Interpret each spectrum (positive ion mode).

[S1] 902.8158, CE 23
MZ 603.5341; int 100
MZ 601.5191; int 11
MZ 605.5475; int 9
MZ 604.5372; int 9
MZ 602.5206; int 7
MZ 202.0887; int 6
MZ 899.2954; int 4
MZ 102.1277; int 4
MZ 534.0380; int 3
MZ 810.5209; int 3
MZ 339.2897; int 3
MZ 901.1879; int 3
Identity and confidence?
Level 3: TG 54:3 | C57H104O6 | [M+NH4]+. Sum composition; the individual chains are not resolved. Elutes at 16.7 min.
Assigned peaks: 601.5191 C39H69O4+; 603.5341 C39H71O4+

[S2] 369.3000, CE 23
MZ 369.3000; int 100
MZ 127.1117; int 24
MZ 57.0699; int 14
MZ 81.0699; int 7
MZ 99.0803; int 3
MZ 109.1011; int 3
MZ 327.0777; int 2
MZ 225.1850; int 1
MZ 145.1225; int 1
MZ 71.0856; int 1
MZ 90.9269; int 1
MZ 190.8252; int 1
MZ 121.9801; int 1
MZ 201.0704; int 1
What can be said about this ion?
Ion formula C22H41O4+; adduct and structure open. May be an in-source fragment. Confidence 1.00. Elutes at 16.7 min.
Assigned peaks: 57.0699 C4H9+; 81.0699 C6H9+; 99.0803 C6H11O+; 109.1011 C8H13+; 127.1117 C8H15O+; 145.1225 C8H17O2+; 225.1850 C14H25O2+; 369.3000 C22H41O4+ (precursor)

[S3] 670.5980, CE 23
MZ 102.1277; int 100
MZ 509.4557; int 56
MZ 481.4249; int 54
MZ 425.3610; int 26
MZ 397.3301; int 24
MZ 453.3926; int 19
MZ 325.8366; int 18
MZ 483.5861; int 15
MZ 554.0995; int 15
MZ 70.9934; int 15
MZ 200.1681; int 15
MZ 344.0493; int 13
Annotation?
Ion formula C40H80NO6+; adduct and structure open. Class: Glycerolipids. Confidence 0.99. Elutes at 16.8 min.
Assigned peaks: 397.3301 C24H45O4+; 453.3926 C28H53O4+; 481.4249 C30H57O4+; 509.4557 C32H61O4+

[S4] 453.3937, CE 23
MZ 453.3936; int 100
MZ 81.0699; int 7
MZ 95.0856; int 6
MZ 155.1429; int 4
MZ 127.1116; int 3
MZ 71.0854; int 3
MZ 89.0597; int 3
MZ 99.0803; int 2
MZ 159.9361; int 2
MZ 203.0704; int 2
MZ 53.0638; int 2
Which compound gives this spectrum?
Ion formula C28H53O4+; adduct and structure open. May be an in-source fragment. Confidence 0.98. Elutes at 16.8 min.
Assigned peaks: 71.0854 C5H11+; 81.0699 C6H9+; 95.0856 C7H11+; 99.0803 C6H11O+; 127.1116 C8H15O+; 155.1429 C10H19O+; 453.3936 C28H53O4+ (precursor)

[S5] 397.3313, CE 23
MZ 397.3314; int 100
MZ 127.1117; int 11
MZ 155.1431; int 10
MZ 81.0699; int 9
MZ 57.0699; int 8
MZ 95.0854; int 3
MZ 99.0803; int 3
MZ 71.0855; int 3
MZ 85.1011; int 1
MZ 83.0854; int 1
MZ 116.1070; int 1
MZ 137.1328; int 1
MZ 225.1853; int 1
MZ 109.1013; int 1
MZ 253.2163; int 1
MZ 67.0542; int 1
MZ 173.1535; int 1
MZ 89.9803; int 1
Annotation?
Ion formula C24H45O4+; adduct and structure open. May be an in-source fragment. Confidence 0.99. Elutes at 16.8 min.
Assigned peaks: 57.0699 C4H9+; 67.0542 C5H7+; 71.0855 C5H11+; 81.0699 C6H9+; 83.0854 C6H11+; 85.1011 C6H13+; 95.0854 C7H11+; 99.0803 C6H11O+; 109.1013 C8H13+; 127.1117 C8H15O+; 137.1328 C10H17+; 155.1431 C10H19O+; 173.1535 C10H21O2+; 225.1853 C14H25O2+; 253.2163 C16H29O2+; 397.3314 C24H45O4+ (precursor)

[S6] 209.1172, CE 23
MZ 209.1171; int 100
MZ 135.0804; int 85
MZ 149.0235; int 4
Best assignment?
Ion formula C12H17O3+; adduct and structure open. Confidence 0.99. Elutes at 16.8 min.
Assigned peaks: 135.0804 C9H11O+ (loss of C3H6O2); 209.1171 C12H17O3+ (precursor)

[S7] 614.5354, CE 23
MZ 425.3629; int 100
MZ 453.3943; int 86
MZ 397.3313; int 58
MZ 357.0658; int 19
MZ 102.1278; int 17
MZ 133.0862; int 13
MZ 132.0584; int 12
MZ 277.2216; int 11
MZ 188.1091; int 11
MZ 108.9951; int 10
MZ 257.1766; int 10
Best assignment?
Ion formula C36H72NO6+; adduct and structure open. Confidence 1.00. Elutes at 16.8 min.
Assigned peaks: 257.1766 C17H23NO+•; 397.3313 C24H45O4+; 425.3629 C26H49O4+; 453.3943 C28H53O4+

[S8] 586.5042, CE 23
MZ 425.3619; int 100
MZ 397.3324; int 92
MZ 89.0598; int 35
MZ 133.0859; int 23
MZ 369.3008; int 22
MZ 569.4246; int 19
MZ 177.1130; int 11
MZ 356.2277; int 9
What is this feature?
Best ion formula, uncertain: C34H68NO6+. Elutes at 16.8 min.
Assigned peaks: 369.3008 C22H41O4+; 425.3619 C26H49O4+

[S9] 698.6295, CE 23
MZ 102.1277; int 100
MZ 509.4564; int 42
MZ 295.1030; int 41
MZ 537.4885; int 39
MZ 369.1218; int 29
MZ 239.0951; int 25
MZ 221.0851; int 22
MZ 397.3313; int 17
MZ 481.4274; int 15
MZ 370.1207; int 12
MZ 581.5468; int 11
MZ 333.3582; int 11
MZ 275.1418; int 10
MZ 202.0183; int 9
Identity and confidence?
Ion formula C42H84NO6+; adduct and structure open. Confidence 0.99. Elutes at 16.8 min.
Assigned peaks: 397.3313 C24H45O4+; 509.4564 C32H61O4+; 537.4885 C34H65O4+

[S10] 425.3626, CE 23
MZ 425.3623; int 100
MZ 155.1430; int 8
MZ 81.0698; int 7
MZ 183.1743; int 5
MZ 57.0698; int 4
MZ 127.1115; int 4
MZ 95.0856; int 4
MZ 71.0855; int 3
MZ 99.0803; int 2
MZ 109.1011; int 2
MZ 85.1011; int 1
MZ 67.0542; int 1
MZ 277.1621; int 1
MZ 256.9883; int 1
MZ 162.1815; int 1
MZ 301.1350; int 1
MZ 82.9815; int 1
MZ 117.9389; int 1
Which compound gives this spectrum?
Ion formula C26H49O4+; adduct and structure open. May be an in-source fragment. Confidence 1.00. Elutes at 16.8 min.
Assigned peaks: 57.0698 C4H9+; 67.0542 C5H7+; 71.0855 C5H11+; 81.0698 C6H9+; 85.1011 C6H13+; 95.0856 C7H11+; 99.0803 C6H11O+; 109.1011 C8H13+; 127.1115 C8H15O+; 155.1430 C10H19O+; 183.1743 C12H23O+; 425.3623 C26H49O4+ (precursor)

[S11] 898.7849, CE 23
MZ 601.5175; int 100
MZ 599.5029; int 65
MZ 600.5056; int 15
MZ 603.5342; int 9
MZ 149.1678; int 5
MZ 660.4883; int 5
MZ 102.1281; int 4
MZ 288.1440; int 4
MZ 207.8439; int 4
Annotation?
Likely formula C57H100O6 ([M+NH4]+, ion C57H104NO6+). Confidence 0.97. Elutes at 16.8 min.
Assigned peaks: 288.1440 C13H22NO6+; 599.5029 C39H67O4+; 601.5175 C39H69O4+; 603.5342 C39H71O4+

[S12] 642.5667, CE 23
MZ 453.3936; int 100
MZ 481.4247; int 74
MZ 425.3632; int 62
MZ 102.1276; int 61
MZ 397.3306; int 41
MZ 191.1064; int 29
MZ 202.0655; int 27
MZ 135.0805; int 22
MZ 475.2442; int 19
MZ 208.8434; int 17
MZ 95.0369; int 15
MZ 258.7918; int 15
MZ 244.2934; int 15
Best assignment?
Ion formula C38H76NO6+; adduct and structure open. Confidence 1.00. Elutes at 16.8 min.
Assigned peaks: 135.0805 C9H11O+; 191.1064 C12H15O2+; 397.3306 C24H45O4+; 425.3632 C26H49O4+; 453.3936 C28H53O4+; 481.4247 C30H57O4+

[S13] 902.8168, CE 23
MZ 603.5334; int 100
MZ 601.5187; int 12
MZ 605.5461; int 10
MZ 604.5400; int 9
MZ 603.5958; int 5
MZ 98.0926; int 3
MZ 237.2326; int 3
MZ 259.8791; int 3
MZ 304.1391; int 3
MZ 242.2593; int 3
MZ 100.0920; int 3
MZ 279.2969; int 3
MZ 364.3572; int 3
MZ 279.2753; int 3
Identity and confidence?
triacylglycerol; TG 54:3; C57H104O6; [M+NH4]+. Elutes at 16.9 min.
Assigned peaks: 601.5187 C39H69O4+; 603.5334 C39H71O4+

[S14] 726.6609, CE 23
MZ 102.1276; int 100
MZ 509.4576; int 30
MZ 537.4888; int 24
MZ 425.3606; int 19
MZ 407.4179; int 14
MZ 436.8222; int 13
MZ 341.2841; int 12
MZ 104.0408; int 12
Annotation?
Ion formula C44H88NO6+; adduct and structure open. Confidence 0.99. Elutes at 16.9 min.
Assigned peaks: 341.2841 C24H37O+; 509.4576 C32H61O4+; 537.4888 C34H65O4+

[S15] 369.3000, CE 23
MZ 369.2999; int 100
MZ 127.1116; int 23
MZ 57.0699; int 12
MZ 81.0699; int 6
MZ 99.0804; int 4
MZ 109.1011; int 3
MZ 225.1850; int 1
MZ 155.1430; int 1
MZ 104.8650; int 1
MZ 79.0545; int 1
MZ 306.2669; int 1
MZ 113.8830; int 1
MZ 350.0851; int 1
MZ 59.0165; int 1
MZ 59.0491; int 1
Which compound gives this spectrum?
Ion formula C22H41O4+; adduct and structure open. Class: Fatty Acyls. May be an in-source fragment. Confidence 1.00. Elutes at 16.9 min.
Assigned peaks: 57.0699 C4H9+; 81.0699 C6H9+; 99.0804 C6H11O+; 109.1011 C8H13+; 127.1116 C8H15O+; 225.1850 C14H25O2+; 369.2999 C22H41O4+ (precursor)

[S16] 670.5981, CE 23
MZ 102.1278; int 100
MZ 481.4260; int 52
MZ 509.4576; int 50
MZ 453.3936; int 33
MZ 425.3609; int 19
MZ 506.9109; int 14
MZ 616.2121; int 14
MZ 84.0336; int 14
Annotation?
Ion formula C40H80NO6+; adduct and structure open. Class: Glycerolipids. Confidence 0.99. Elutes at 16.9 min.
Assigned peaks: 453.3936 C28H53O4+; 481.4260 C30H57O4+; 509.4576 C32H61O4+

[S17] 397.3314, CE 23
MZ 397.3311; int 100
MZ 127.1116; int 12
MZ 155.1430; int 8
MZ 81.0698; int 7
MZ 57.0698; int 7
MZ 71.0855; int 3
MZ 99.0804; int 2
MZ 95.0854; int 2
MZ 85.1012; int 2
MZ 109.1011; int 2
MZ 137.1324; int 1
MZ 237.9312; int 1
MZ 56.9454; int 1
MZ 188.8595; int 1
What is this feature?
Ion formula C24H45O4+; adduct and structure open. Class: Fatty Acyls. May be an in-source fragment. Confidence 0.99. Elutes at 16.9 min.
Assigned peaks: 57.0698 C4H9+; 71.0855 C5H11+; 81.0698 C6H9+; 85.1012 C6H13+; 95.0854 C7H11+; 99.0804 C6H11O+; 109.1011 C8H13+; 127.1116 C8H15O+; 137.1324 C10H17+; 155.1430 C10H19O+; 397.3311 C24H45O4+ (precursor)

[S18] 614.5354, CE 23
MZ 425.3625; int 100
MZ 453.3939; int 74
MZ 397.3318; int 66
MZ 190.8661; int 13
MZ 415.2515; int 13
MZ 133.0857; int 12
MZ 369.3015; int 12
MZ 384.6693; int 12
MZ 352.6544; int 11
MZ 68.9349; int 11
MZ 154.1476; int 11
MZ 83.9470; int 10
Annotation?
Likely formula C36H68O6 ([M+NH4]+, ion C36H72NO6+). Class: Glycerolipids. Confidence 0.97. Elutes at 17.0 min.
Assigned peaks: 397.3318 C24H45O4+; 425.3625 C26H49O4+; 453.3939 C28H53O4+

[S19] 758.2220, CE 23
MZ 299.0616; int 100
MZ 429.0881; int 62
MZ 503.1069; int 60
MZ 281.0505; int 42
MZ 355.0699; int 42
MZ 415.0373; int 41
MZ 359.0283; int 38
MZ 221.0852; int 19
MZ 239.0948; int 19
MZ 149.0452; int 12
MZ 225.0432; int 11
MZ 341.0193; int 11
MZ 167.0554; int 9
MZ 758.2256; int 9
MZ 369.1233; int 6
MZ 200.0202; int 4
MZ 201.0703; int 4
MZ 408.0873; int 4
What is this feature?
Not annotated. Elutes at 17.0 min.

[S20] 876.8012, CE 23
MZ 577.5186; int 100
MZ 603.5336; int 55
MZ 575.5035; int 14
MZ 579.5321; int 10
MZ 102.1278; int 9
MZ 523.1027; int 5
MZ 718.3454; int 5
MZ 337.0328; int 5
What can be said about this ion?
Lipid: TG 52:2 (C55H102O6, [M+NH4]+). Elutes at 17.0 min.
Assigned peaks: 102.1278 C6H16N+; 575.5035 C37H67O4+; 577.5186 C37H69O4+; 603.5336 C39H71O4+

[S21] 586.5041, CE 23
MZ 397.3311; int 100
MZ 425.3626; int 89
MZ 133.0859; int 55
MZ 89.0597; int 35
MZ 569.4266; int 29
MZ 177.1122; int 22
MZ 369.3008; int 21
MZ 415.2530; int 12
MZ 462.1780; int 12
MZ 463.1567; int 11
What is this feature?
Best ion formula, uncertain: C34H68NO6+. Elutes at 17.0 min.
Assigned peaks: 369.3008 C22H41O4+; 397.3311 C24H45O4+; 425.3626 C26H49O4+

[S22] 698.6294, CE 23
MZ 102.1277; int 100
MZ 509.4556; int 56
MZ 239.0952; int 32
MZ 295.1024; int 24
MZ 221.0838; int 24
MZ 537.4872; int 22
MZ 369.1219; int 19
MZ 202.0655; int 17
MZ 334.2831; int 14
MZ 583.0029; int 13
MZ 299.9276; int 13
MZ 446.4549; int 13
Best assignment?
Ion formula C42H84NO6+; adduct and structure open. Class: Glycerolipids. Confidence 0.99. Elutes at 17.0 min.
Assigned peaks: 509.4556 C32H61O4+; 537.4872 C34H65O4+

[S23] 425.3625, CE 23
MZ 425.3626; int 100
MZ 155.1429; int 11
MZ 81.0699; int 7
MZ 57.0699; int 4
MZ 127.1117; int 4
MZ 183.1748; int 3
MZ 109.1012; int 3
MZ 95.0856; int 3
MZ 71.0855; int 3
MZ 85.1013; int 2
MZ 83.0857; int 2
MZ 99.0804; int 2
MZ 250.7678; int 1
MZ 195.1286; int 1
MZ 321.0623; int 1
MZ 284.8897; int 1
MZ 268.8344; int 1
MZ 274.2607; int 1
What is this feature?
Ion formula C26H49O4+; adduct and structure open. May be an in-source fragment. Confidence 1.00. Elutes at 17.0 min.
Assigned peaks: 57.0699 C4H9+; 71.0855 C5H11+; 81.0699 C6H9+; 83.0857 C6H11+; 85.1013 C6H13+; 95.0856 C7H11+; 99.0804 C6H11O+; 109.1012 C8H13+; 127.1117 C8H15O+; 155.1429 C10H19O+; 183.1748 C12H23O+; 425.3626 C26H49O4+ (precursor)

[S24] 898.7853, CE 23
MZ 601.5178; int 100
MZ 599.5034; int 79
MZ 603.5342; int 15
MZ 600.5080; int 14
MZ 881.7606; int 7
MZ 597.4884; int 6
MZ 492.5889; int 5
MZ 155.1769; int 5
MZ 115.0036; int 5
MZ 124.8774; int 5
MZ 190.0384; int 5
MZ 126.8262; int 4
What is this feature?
Lipid: TG 54:5 (C57H100O6, [M+NH4]+). Sum composition; the individual chains are not resolved. Elutes at 17.0 min.
Assigned peaks: 597.4884 C39H65O4+; 599.5034 C39H67O4+; 601.5178 C39H69O4+; 603.5342 C39H71O4+; 881.7606 C57H101O6+ (loss of NH3)

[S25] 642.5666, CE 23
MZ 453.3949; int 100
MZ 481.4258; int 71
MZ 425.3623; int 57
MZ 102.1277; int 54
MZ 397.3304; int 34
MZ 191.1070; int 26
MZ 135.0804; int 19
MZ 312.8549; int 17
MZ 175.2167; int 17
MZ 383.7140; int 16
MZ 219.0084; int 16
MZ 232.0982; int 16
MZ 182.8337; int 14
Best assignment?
Ion formula C38H76NO6+; adduct and structure open. Confidence 1.00. Elutes at 17.0 min.
Assigned peaks: 135.0804 C9H11O+; 191.1070 C12H15O2+; 397.3304 C24H45O4+; 425.3623 C26H49O4+; 453.3949 C28H53O4+; 481.4258 C30H57O4+

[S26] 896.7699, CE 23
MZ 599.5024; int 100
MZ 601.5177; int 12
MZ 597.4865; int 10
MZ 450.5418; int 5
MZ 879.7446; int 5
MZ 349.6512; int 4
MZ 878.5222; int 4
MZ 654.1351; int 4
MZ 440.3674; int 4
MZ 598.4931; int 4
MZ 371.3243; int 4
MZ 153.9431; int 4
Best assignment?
Lipid: TG 54:6 (C57H98O6, [M+NH4]+). Only the total of carbons and double bonds is known. Elutes at 17.0 min.
Assigned peaks: 597.4865 C39H65O4+; 599.5024 C39H67O4+; 601.5177 C39H69O4+; 879.7446 C57H99O6+ (loss of NH3)

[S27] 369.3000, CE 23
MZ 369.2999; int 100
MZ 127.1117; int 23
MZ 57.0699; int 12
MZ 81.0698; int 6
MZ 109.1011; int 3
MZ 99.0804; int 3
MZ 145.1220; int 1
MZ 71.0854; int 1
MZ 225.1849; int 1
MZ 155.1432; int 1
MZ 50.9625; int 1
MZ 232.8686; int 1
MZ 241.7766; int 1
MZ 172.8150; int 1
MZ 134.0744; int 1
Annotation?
Ion formula C22H41O4+; adduct and structure open. May be an in-source fragment. Confidence 1.00. Elutes at 17.1 min.
Assigned peaks: 57.0699 C4H9+; 71.0854 C5H11+; 81.0698 C6H9+; 99.0804 C6H11O+; 109.1011 C8H13+; 127.1117 C8H15O+; 145.1220 C8H17O2+; 155.1432 C10H19O+; 225.1849 C14H25O2+; 369.2999 C22H41O4+ (precursor)

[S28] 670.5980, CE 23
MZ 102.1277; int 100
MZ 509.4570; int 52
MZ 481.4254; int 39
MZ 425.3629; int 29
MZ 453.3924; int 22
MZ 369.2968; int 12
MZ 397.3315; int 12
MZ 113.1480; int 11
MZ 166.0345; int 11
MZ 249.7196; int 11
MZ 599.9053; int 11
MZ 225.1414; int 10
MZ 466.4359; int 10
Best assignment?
Ion formula C40H80NO6+; adduct and structure open. Confidence 0.99. Elutes at 17.1 min.
Assigned peaks: 166.0345 C4H8NO6+; 397.3315 C24H45O4+; 425.3629 C26H49O4+; 453.3924 C28H53O4+; 481.4254 C30H57O4+; 509.4570 C32H61O4+

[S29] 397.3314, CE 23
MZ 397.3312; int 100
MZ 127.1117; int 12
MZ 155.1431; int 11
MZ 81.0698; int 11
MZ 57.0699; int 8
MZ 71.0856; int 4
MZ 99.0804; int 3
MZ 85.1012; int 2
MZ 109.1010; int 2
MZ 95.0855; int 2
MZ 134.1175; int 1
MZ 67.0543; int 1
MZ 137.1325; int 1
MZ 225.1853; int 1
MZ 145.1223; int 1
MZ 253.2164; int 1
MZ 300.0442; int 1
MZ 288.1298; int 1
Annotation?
Ion formula C24H45O4+; adduct and structure open. May be an in-source fragment. Confidence 0.99. Elutes at 17.1 min.
Assigned peaks: 57.0699 C4H9+; 67.0543 C5H7+; 71.0856 C5H11+; 81.0698 C6H9+; 85.1012 C6H13+; 95.0855 C7H11+; 99.0804 C6H11O+; 109.1010 C8H13+; 127.1117 C8H15O+; 137.1325 C10H17+; 145.1223 C8H17O2+; 155.1431 C10H19O+; 225.1853 C14H25O2+; 253.2164 C16H29O2+; 397.3312 C24H45O4+ (precursor)

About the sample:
Source: Homo sapiens
Acquired on: Thermo Orbitrap Exploris 240
Time: 48 hours post infection
Treatment: mock infection
Material: cultured fibroblast cells
Strain: HFF-hTERT fibroblasts
This injection: infection status: Uninfected; chromatography: Reversed phase; Phenomenex Kinetex C18 (100 x 2.1mm,2.6um)
Data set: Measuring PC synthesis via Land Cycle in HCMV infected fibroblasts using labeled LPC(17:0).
